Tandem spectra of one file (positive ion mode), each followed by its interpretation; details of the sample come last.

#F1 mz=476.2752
+++ (over 25%): 335.2580 [C21H35O3+]	119.0856 [C9H11+]
++ (5 to 25%): 135.0806 [C9H11O+]	95.0856 [C7H11+]	81.0701 [C6H9+]	107.0855 [C8H11+]	93.0699 [C7H9+]	109.1012 [C8H13+]	79.0545 [C6H7+]	121.1012 [C9H13+]
+ (up to 5%): 91.0542	415.2108	135.1167	105.0700	281.1377	133.1013
Composition C23H43NO7P+; not identified further. Class: Glycerophospholipids. (p = 1.00). Observed at 289 s.

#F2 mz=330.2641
+++ (over 25%): 81.0701 [C6H9+]	173.1175 [C9H17O3+]	109.1012 [C8H13+]	277.2161 [C18H29O2+ (2 H2O + NH3 lost)]	93.0700 [C7H9+]	95.0856 [C7H11+]	155.1068 [C9H15O2+]	79.0545 [C6H7+]	295.2265 [C18H31O3+ (H2O + NH3 lost)]	83.0857 [C6H11+]	125.0962 [C8H13O+]	139.1119 [C9H15O+]	121.1012 [C9H13+]	107.0855 [C8H11+]	119.0856 [C9H11+]	97.1012 [C7H13+]	147.1170 [C11H15+]	133.1012 [C10H13+]	91.0543 [C7H7+]	135.1168 [C10H15+]	161.1327 [C12H17+]
++ (5 to 25%): 105.0700 [C8H9+]	83.0493 [C5H7O+]	189.1121 [C9H17O4+]	211.1331	193.1223	137.0962 [C9H13O+]	149.1326 [C11H17+]	123.1168 [C9H15+]	95.0493 [C6H7O+]	111.0805 [C7H11O+]	97.0650 [C6H9O+]	259.2051 [C18H27O+ (H9NO3 lost)]	165.1276 [C11H17O+]	99.0806 [C6H11O+]	175.1483 [C13H19+]
Composition C18H36NO4+; not identified further. (p = 1.00). Observed at 291 s.

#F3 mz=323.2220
+++ (over 25%): 273.1849 [C18H25O2+ (CH6O2 lost)]	125.0962 [C8H13O+]	305.2111 [C19H29O3+ (H2O lost)]	81.0701 [C6H9+]	97.1013 [C7H13+]	119.0856 [C9H11+]	147.0805 [C10H11O+]	107.0856 [C8H11+]	135.0804 [C9H11O+]	203.1276 [C10H19O4+]	109.0648 [C7H9O+]	291.1953 [C18H27O3+ (CH4O lost)]	79.0545 [C6H7+]	123.0804 [C8H11O+]	145.1012 [C11H13+]	131.0857 [C10H11+]	93.0699 [C7H9+]	105.0700 [C8H9+]	219.1380 [C14H19O2+]	117.0698 [C9H9+]
++ (5 to 25%): 83.0857 [C6H11+]	107.0491 [C7H7O+]	157.1014 [C12H13+]	161.0963 [C11H13O+]	255.1743 [C18H23O+ (CH8O3 lost)]	91.0544 [C7H7+]	95.0855 [C7H11+]	159.1170 [C12H15+]	153.0914 [C9H13O2+]	109.1011 [C8H13+]	173.1326 [C13H17+]	121.0645 [C8H9O+]	217.1586 [C15H21O+]	149.0964 [C10H13O+]	163.1117 [C11H15O+]	201.1281
Composition C19H31O4+; not identified further. (p = 1.00). Observed at 295 s.

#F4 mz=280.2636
+++ (over 25%): 280.2634 [C18H34NO+ precursor]
++ (5 to 25%): 81.0701 [C6H9+]	95.0856 [C7H11+]	250.2532 [C17H32N+ (CH2O lost)]	79.0545 [C6H7+]	262.2533 [C18H32N+ (H2O lost)]	83.0857 [C6H11+]	93.0700 [C7H9+]
+ (up to 5%): 109.1013 [C8H13+]	91.0544 [C7H7+]	119.0855 [C9H11+]	82.0653 [C5H8N+]	121.1014 [C9H13+]	105.0700 [C8H9+]	97.1012 [C7H13+]	100.0758 [C5H10NO+]	107.0855 [C8H11+]	133.1015 [C10H13+]	94.0654 [C6H8N+]	86.0600 [C4H8NO+]	135.1168 [C10H15+]	98.0599 [C5H8NO+]	123.1171 [C9H15+]	96.0808 [C6H10N+]	154.1228 [C9H16NO+]	80.0496 [C5H6N+]	122.0966 [C8H12N+]	140.1064 [C8H14NO+]	111.1168 [C8H15+]	112.0758 [C6H10NO+]	108.0809 [C7H10N+]	136.1122 [C9H14N+]
Composition C18H34NO+; not identified further. (p = 0.98). Observed at 296 s.

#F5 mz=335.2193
+++ (over 25%): 335.2193 [C18H32NaO4+ precursor]
++ (5 to 25%): 81.0699 [C6H9+]	107.0856 [C8H11+]	95.0856 [C7H11+]
+ (up to 5%): 79.0545 [C6H7+]	93.0702 [C7H9+]	136.0101	157.8223	229.2773
Composition C18H32NaO4+; not identified further. Another ion of the same compound would help confirm this. (p = 0.95). Observed at 296 s.

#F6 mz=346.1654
+++ (over 25%): 149.0600 [C9H9O2+]	189.1122 [C9H17O4+]	125.0962 [C8H13O+]
++ (5 to 25%): 277.2159	95.0857 [C7H11+]	97.1015 [C7H13+]	107.0857 [C8H11+]	91.0544 [C7H7+]	93.0701 [C7H9+]	81.0701 [C6H9+]	254.2503	283.2520
+ (up to 5%): 103.9603	105.0336 [C7H5O+]	228.9840
Composition C19H24NO5+; not identified further. (p = 0.98). Observed at 300 s.

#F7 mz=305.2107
+++ (over 25%): 273.1847 [C18H25O2+ (CH4O lost)]	119.0856 [C9H11+]	147.0804 [C10H11O+]	305.2104 [C19H29O3+ precursor]	125.0960 [C8H13O+]	145.1011 [C11H13+]	81.0701 [C6H9+]	135.0804 [C9H11O+]	97.1012 [C7H13+]	131.0856 [C10H11+]	91.0542 [C7H7+]	79.0544 [C6H7+]	117.0698 [C9H9+]	107.0856 [C8H11+]	93.0699 [C7H9+]	203.1278
++ (5 to 25%): 143.0857 [C11H11+]	157.1011 [C12H13+]	105.0700 [C8H9+]	217.1590 [C15H21O+ (C4H8O2 lost)]	109.0648 [C7H9O+]	159.1165 [C12H15+]	161.0963 [C11H13O+]	83.0856 [C6H11+]	255.1738 [C18H23O+ (CH6O2 lost)]	171.1163 [C13H15+]	95.0856 [C7H11+]	109.1013 [C8H13+]	121.1010 [C9H13+]	129.0699 [C10H9+]	133.1011 [C10H13+]	153.0911 [C9H13O2+]	121.0647 [C8H9O+]	227.1799 [C17H23+ (C2H6O3 lost)]	85.0650 [C5H9O+]	245.1895 [C17H25O+ (C2H4O2 lost)]
Composition C19H29O3+; not identified further. (p = 1.00). Observed at 303 s.

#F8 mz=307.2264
+++ (over 25%): 275.2005 [C18H27O2+ (CH4O lost)]	107.0856 [C8H11+]	133.1012 [C10H13+]	81.0701 [C6H9+]	105.0699 [C8H9+]	95.0856 [C7H11+]	147.1167 [C11H15+]	93.0700 [C7H9+]
++ (5 to 25%): 79.0545 [C6H7+]	119.0857 [C9H11+]	97.0649 [C6H9O+]	125.0963 [C8H13O+]	149.0964 [C10H13O+]	145.1012 [C11H13+]	121.1012 [C9H13+]	91.0544 [C7H7+]	159.1170 [C12H15+]	109.1013 [C8H13+]	257.1903 [C18H25O+ (CH6O2 lost)]	307.2261 [C19H31O3+ precursor]	131.0855 [C10H11+]	97.1012 [C7H13+]	289.2159 [C19H29O2+ (H2O lost)]	135.0804 [C9H11O+]	163.1120 [C11H15O+]	135.1166 [C10H15+]	247.2055 [C17H27O+ (C2H4O2 lost)]	219.1749 [C15H23O+ (C4H8O2 lost)]	117.0696 [C9H9+]	203.1263	173.1325 [C13H17+]	161.1325 [C12H17+]	109.0650 [C7H9O+]	107.0492 [C7H7O+]	83.0858 [C6H11+]	171.1167
Composition C19H31O3+; not identified further. (p = 1.00). Observed at 308 s.

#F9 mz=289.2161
+++ (over 25%): 289.2158 [C19H29O2+ precursor]	147.1169 [C11H15+]	133.1012 [C10H13+]	105.0699 [C8H9+]	257.1898 [C18H25O+ (CH4O lost)]	145.1013 [C11H13+]	119.0856 [C9H11+]
++ (5 to 25%): 91.0543 [C7H7+]	159.1169 [C12H15+]	239.1795 [C18H23+ (CH6O2 lost)]	161.1323 [C12H17+]	173.1321 [C13H17+]	81.0700 [C6H9+]	131.0855 [C10H11+]	79.0543 [C6H7+]	95.0855 [C7H11+]	93.0698 [C7H9+]	107.0855 [C8H11+]	197.1323	171.1167 [C13H15+]	83.0856 [C6H11+]	183.1173	157.1008 [C12H13+]
+ (up to 5%): 169.1013	109.1011 [C8H13+]	117.0699 [C9H9+]	125.0963 [C8H13O+]	121.1009 [C9H13+]	215.1798 [C16H23+ (C3H6O2 lost)]	143.0853 [C11H11+]	187.1487 [C14H19+]	97.1011 [C7H13+]	211.1478 [C16H19+ (C3H10O2 lost)]	201.1260	169.0092	211.7895
Composition C19H29O2+; not identified further. (p = 1.00). Observed at 309 s.

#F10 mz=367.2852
+++ (over 25%): 349.2737 [C22H37O3+ (H2O lost)]	331.2627 [C22H35O2+ (2 H2O lost)]	179.1432 [C12H19O+]
++ (5 to 25%): 303.2671	302.2202	293.2104 [C18H29O3+ (C4H10O lost)]	251.2008 [C16H27O2+]	321.2780 [C21H37O2+ (CH2O2 lost)]	99.0805 [C6H11O+]
+ (up to 5%): 95.0854 [C7H11+]	81.0701 [C6H9+]	119.0859 [C9H11+]	123.0804 [C8H11O+]	107.0859 [C8H11+]	109.1015 [C8H13+]	135.1167	189.1638	133.1011	153.1264	193.1582	293.2841	264.0384	173.1317	175.1488	81.0341	79.0544	136.9080
C22H39O4+; most likely C22H38O4 as [M+H]+. No structure assigned. (p = 0.90). Observed at 311 s.

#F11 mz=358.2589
+++ (over 25%): 107.0855 [C8H11+]	125.0962 [C8H13O+]	81.0701 [C6H9+]	93.0700 [C7H9+]	95.0857 [C7H11+]	79.0545 [C6H7+]	91.0543 [C7H7+]	275.2005 [C18H27O2+ (CH9NO3 lost)]	203.1274 [C10H19O4+]	105.0699 [C8H9+]	119.0856 [C9H11+]	97.1012 [C7H13+]	109.1012 [C8H13+]	121.1011 [C9H13+]	133.1014 [C10H13+]	131.0855 [C10H11+]	147.1166 [C11H15+]	83.0857 [C6H11+]	135.0809 [C9H11O+]	145.1012 [C11H13+]	95.0489 [C6H7O+]	289.2170	81.0339 [C5H5O+]
++ (5 to 25%): 173.1176 [C9H17O3+]	123.0805 [C8H11O+]	117.0699 [C9H9+]	97.0649 [C6H9O+]	153.0910 [C9H13O2+]	157.1012 [C12H13+]	159.1173 [C12H15+]	185.1329 [C14H17+]	149.0962 [C10H13O+]	129.0699 [C10H9+]	85.0650 [C5H9O+]	135.1169 [C10H15+]	137.0960 [C9H13O+]
Composition C19H36NO5+; not identified further. (p = 1.00). Observed at 313 s.

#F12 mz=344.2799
+++ (over 25%): 125.0961 [C8H13O+]	203.1278 [C10H19O4+]	277.2161 [C18H29O2+ (CH9NO2 lost)]	97.1013 [C7H13+]	107.0856 [C8H11+]	99.0805 [C6H11O+]	109.1012 [C8H13+]	135.0805 [C9H11O+]
++ (5 to 25%): 93.0700 [C7H9+]	153.0911 [C9H13O2+]	83.0857 [C6H11+]	81.0701 [C6H9+]	173.1173 [C9H17O3+]	95.0855 [C7H11+]	291.2316 [C19H31O2+ (2 H2O + NH3 lost)]	309.2418 [C19H33O3+ (H2O + NH3 lost)]	79.0545 [C6H7+]	135.1169 [C10H15+]	121.1013 [C9H13+]	147.1170 [C11H15+]	151.1118 [C10H15O+]	161.1329 [C12H17+]	241.1956 [C18H25+]	157.1223 [C9H17O2+]	259.2053 [C18H27O+ (CH11NO3 lost)]	149.1329 [C11H17+]	119.0859 [C9H11+]	133.1012 [C10H13+]	105.0700 [C8H9+]	155.1070 [C9H15O2+]	91.0542 [C7H7+]	175.1486 [C13H19+]	111.0804 [C7H11O+]	231.2111 [C17H27+]	185.1185	95.0493 [C6H7O+]
Composition C19H38NO4+; not identified further. (p = 0.97). Observed at 314 s.

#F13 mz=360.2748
+++ (over 25%): 125.0962 [C8H13O+]	203.1279 [C10H19O4+]	97.1013 [C7H13+]	277.2162 [C18H29O2+ (CH9NO3 lost)]	107.0856 [C8H11+]	81.0701 [C6H9+]	83.0857 [C6H11+]	93.0699 [C7H9+]	135.0805 [C9H11O+]	109.1012 [C8H13+]
++ (5 to 25%): 79.0545 [C6H7+]	153.0914 [C9H13O2+]	91.0545 [C7H7+]	95.0857 [C7H11+]	121.1012 [C9H13+]	81.0337 [C5H5O+]	163.0754 [C10H11O2+]	173.1173 [C9H17O3+]	105.0700 [C8H9+]	147.1167 [C11H15+]	119.0857 [C9H11+]	135.1169 [C10H15+]	83.0493 [C5H7O+]	95.0491 [C6H7O+]	133.1011 [C10H13+]	291.2316	309.2434	157.1223 [C9H17O2+]	149.1325 [C11H17+]	139.1118 [C9H15O+]	151.1118 [C10H15O+]	131.0857 [C10H11+]	241.1952 [C18H25+]	105.0335 [C7H5O+]	193.1225 [C12H17O2+]	259.2059 [C18H27O+]
Composition C19H38NO5+; not identified further. (p = 0.93). Observed at 319 s.

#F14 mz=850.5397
+++ (over 25%): 573.4880 [C37H65O4+]
++ (5 to 25%): 95.0857 [C7H11+]	81.0701 [C6H9+]	169.0262 [C4H10O5P+]	184.0735 [C5H15NO4P+]	93.0701 [C7H9+]	109.1013 [C8H13+]	121.1012 [C9H13+]	135.1169 [C10H15+]	107.0855 [C8H11+]	83.0857 [C6H11+]	85.1013 [C6H13+]	79.0545 [C6H7+]
+ (up to 5%): 313.2724	123.1168	105.0702	97.1012	159.1167	841.6349
C43H81NO13P+; most likely C43H77O13P as [M+NH4]+. No structure assigned. Class: Glycerophospholipids. (p = 0.97). Observed at 320 s.

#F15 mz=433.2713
+++ (over 25%): 169.0262 [C4H10O5P+]	112.9999 [CH6O4P+]	173.1327 [C13H17+]
++ (5 to 25%): 255.2114 [C19H27+]
+ (up to 5%): 95.0857	81.0701	327.2310	109.1011	185.1325
Composition C22H42O6P+; not identified further. Another ion of the same compound would help confirm this. (p = 0.91). Observed at 323 s.

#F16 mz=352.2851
+++ (over 25%): 275.2002 [C18H27O2+ (C3H11NO lost)]	203.1276	125.0959 [C8H13O+]	107.0857 [C8H11+]
++ (5 to 25%): 81.0701 [C6H9+]	307.2280 [C19H31O3+ (C2H7N lost)]	93.0700 [C7H9+]	133.1012 [C10H13+]	97.1013 [C7H13+]	149.0966 [C10H13O+]	109.1010 [C8H13+]	135.1164 [C10H15+]	105.0697 [C8H9+]	95.0854 [C7H11+]	119.0857 [C9H11+]	131.0860 [C10H11+]	135.0806 [C9H11O+]	219.1740 [C15H23O+]	257.1892 [C18H25O+ (C3H13NO2 lost)]	83.0856 [C6H11+]	123.1166 [C9H15+]	147.1169 [C11H15+]	79.0546 [C6H7+]	159.1165 [C12H15+]	209.1539 [C13H21O2+]	173.1317 [C13H17+]	117.0701 [C9H9+]	153.0908 [C9H13O2+]	91.0544 [C7H7+]	121.1006 [C9H13+]	145.1015 [C11H13+]
+ (up to 5%): 161.1329 [C12H17+]	169.1218 [C10H17O2+]	122.9511	84.0248
Composition C21H38NO3+; not identified further. (p = 1.00). Observed at 328 s.

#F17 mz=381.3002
+++ (over 25%): 349.2741 [C22H37O3+ (CH4O lost)]	331.2632 [C22H35O2+ (CH6O2 lost)]	363.2888 [C23H39O3+ (H2O lost)]	179.1432 [C12H19O+]
++ (5 to 25%): 303.2676 [C21H35O+ (C2H6O3 lost)]	251.2008 [C16H27O2+]	293.2115 [C18H29O3+ (C5H12O lost)]	123.0805 [C8H11O+]	133.1014 [C10H13+]	95.0855 [C7H11+]	81.0700 [C6H9+]	99.0805 [C6H11O+]	109.1012 [C8H13+]	107.0854 [C8H11+]	121.1013 [C9H13+]	119.0856 [C9H11+]	321.2788 [C21H37O2+ (C2H4O2 lost)]	293.2831 [C20H37O+ (C3H4O3 lost)]	93.0699 [C7H9+]	111.0805 [C7H11O+]	123.1170 [C9H15+]	149.1329 [C11H17+]
+ (up to 5%): 159.1170 [C12H15+]	147.1170 [C11H15+]	153.1277 [C10H17O+]	189.1640 [C14H21+]	135.1170 [C10H15+]	83.0859 [C6H11+]	105.0702 [C8H9+]	191.1432 [C13H19O+]	145.1010	175.1485	91.0543	151.1119	161.1327	193.1588
Composition C23H41O4+; not identified further. (p = 0.99). Observed at 332 s.

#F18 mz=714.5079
+++ (over 25%): 573.4881 [C37H65O4+]	95.0857 [C7H11+]
++ (5 to 25%): 81.0701 [C6H9+]	93.0699 [C7H9+]	109.1014 [C8H13+]	599.5031	121.1012 [C9H13+]	79.0546 [C6H7+]	83.0857 [C6H11+]	107.0855 [C8H11+]	85.1013 [C6H13+]	135.1169 [C10H15+]	119.0854 [C9H11+]	184.0736 [C5H15NO4P+]	91.0544 [C7H7+]
+ (up to 5%): 105.0700 [C8H9+]	304.2639 [C20H34NO+]	123.1167 [C9H15+]	133.1015	335.2577	147.1167	161.1323	313.2729	97.1012
Composition C39H73NO8P+; not identified further. (p = 1.00). Observed at 334 s.

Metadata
Organism: Cucumis melo
MS platform: q-exactive
Material: stem
Treatment: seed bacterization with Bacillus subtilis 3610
Time: 45 days plant
Dataset: Bacterized plants 2 - control and 3610
Tags: Bacillus, melon
MassIVE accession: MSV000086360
